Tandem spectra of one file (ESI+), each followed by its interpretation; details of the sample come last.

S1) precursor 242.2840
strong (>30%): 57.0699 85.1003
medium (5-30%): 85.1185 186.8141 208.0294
The ion is C16H36N+. Confidence 1.00. Retention time: 4.6 min.

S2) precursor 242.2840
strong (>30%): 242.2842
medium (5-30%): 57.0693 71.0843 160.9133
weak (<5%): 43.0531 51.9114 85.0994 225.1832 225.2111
The ion is C16H36N+. Confidence 1.00. Retention time: 5.0 min.

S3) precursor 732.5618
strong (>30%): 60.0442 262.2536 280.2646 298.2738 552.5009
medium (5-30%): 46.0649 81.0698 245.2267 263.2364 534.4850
Likely formula C40H77NO10 ([M+H]+, ion C40H78NO10+). Confidence 0.96. Retention time: 5.8 min.

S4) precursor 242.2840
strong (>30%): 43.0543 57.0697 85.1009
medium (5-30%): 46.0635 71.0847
The ion is C16H36N+. Confidence 1.00. Retention time: 5.5 min.

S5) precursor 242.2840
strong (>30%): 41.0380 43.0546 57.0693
The ion is C16H36N+. Likely class: Organonitrogen compounds. Confidence 1.00. Retention time: 5.6 min.

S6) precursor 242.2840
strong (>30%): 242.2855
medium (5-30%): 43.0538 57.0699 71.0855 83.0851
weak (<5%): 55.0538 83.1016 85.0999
The ion is C16H36N+. Confidence 1.00. Retention time: 5.0 min.

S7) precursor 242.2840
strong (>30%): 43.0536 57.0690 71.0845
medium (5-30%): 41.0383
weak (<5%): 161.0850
The ion is C16H36N+. Likely class: Organonitrogen compounds. Confidence 1.00. Retention time: 4.8 min.

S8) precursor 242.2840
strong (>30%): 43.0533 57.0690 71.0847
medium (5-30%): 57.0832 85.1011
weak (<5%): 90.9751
The ion is C16H36N+. Confidence 1.00. Retention time: 4.8 min.

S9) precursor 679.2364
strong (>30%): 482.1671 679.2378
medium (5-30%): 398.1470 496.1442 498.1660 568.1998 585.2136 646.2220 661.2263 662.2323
Formula C29H35FN6O12 ([M+H]+), rings plus double bonds: 15. No structure assigned. Retention time: 4.9 min.

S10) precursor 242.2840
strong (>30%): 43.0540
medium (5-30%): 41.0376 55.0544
The ion is C16H36N+. Confidence 1.00. Retention time: 5.2 min.

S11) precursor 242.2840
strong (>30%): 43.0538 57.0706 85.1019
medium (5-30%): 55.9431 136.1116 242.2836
The ion is C16H36N+. Confidence 1.00. Retention time: 5.0 min.

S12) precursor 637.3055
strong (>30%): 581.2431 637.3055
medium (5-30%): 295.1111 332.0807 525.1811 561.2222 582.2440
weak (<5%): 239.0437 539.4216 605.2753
No confident match or formula. Retention time: 5.0 min.

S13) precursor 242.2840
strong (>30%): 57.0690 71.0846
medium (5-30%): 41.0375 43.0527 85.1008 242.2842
The ion is C16H36N+. Confidence 1.00. Retention time: 5.0 min.

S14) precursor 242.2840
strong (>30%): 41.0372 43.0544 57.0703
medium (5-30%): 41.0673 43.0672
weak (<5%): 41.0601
The ion is C16H36N+. Confidence 1.00. Retention time: 4.6 min.

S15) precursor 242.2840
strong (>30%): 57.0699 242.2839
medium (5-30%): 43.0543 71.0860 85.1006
The ion is C16H36N+. Confidence 1.00. Retention time: 5.1 min.

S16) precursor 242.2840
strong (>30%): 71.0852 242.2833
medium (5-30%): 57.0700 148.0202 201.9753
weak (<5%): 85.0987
The ion is C16H36N+. Likely class: Organonitrogen compounds. Confidence 1.00. Retention time: 4.8 min.

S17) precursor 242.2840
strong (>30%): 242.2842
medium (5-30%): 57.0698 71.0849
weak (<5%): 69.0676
The ion is C16H36N+. Likely class: Organonitrogen compounds. Confidence 1.00. Retention time: 5.4 min.

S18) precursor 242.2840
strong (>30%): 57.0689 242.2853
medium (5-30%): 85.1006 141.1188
The ion is C16H36N+. Confidence 1.00. Retention time: 4.9 min.

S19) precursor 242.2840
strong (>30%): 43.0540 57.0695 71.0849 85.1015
The ion is C16H36N+. Confidence 1.00. Retention time: 5.5 min.

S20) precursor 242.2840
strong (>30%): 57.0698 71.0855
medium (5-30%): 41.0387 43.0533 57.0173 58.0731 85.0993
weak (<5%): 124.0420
The ion is C16H36N+. Confidence 0.92. Retention time: 5.1 min.

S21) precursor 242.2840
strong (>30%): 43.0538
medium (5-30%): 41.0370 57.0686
The ion is C16H36N+. Likely class: Organonitrogen compounds. Confidence 1.00. Retention time: 4.7 min.

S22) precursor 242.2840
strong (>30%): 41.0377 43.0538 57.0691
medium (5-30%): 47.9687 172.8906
The ion is C16H36N+. Confidence 1.00. Retention time: 5.4 min.

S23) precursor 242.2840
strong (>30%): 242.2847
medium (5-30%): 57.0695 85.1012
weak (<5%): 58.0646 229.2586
The ion is C16H36N+. Confidence 1.00. Retention time: 5.9 min.

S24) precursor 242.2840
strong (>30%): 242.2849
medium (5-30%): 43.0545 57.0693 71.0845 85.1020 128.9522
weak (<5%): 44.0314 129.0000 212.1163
The ion is C16H36N+. Confidence 1.00. Retention time: 5.6 min.

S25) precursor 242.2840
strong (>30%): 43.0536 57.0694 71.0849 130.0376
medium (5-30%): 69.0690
The ion is C16H36N+. Confidence 1.00. Retention time: 5.1 min.

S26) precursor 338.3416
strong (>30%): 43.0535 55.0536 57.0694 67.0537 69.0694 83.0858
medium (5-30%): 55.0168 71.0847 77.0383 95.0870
The ion is C22H44NO+. Confidence 1.00. Retention time: 6.1 min.

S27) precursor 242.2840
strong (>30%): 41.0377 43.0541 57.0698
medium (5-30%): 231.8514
The ion is C16H36N+. Likely class: Organonitrogen compounds. Confidence 1.00. Retention time: 5.0 min.

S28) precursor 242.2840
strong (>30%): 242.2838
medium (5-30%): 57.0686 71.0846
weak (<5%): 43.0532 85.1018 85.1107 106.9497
The ion is C16H36N+. Likely class: Organonitrogen compounds. Confidence 1.00. Retention time: 5.4 min.

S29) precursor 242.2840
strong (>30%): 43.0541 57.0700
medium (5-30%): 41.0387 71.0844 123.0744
The ion is C16H36N+. Confidence 1.00. Retention time: 5.5 min.

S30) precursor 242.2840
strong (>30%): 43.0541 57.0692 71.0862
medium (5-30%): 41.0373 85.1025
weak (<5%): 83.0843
The ion is C16H36N+. Confidence 1.00. Retention time: 5.6 min.

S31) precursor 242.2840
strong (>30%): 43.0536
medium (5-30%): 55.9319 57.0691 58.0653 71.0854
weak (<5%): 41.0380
The ion is C16H36N+. Confidence 1.00. Retention time: 4.8 min.

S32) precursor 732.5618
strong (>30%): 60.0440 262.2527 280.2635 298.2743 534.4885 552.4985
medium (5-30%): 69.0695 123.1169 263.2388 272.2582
Likely formula C40H77NO10 ([M+H]+, ion C40H78NO10+). Confidence 0.97. Retention time: 5.7 min.

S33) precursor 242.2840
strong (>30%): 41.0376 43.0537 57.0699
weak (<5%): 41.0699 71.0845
The ion is C16H36N+. Confidence 1.00. Retention time: 5.5 min.

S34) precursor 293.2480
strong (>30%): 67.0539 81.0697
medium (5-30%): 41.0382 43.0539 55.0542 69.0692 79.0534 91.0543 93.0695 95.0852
The ion is C19H33O2+. Confidence 1.00. Retention time: 5.5 min.

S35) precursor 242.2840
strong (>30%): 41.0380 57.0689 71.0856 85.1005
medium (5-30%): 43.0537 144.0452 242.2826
The ion is C16H36N+. Likely class: Organonitrogen compounds. Confidence 1.00. Retention time: 5.5 min.

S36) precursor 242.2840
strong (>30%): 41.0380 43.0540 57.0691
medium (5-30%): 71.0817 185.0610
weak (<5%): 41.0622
The ion is C16H36N+. Confidence 1.00. Retention time: 5.4 min.

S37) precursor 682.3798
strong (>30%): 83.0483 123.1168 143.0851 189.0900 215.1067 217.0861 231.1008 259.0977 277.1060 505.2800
The ion is C35H56NO12+. Confidence 0.99. Retention time: 4.5 min.

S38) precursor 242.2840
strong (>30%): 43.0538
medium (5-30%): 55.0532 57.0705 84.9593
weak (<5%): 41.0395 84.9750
The ion is C16H36N+. Confidence 1.00. Retention time: 4.6 min.

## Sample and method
Sample origin: Thapsia garganica
Preparation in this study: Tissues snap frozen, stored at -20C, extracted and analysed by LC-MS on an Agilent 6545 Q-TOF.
Dataset: Thapsia Chemical Defense
Accession: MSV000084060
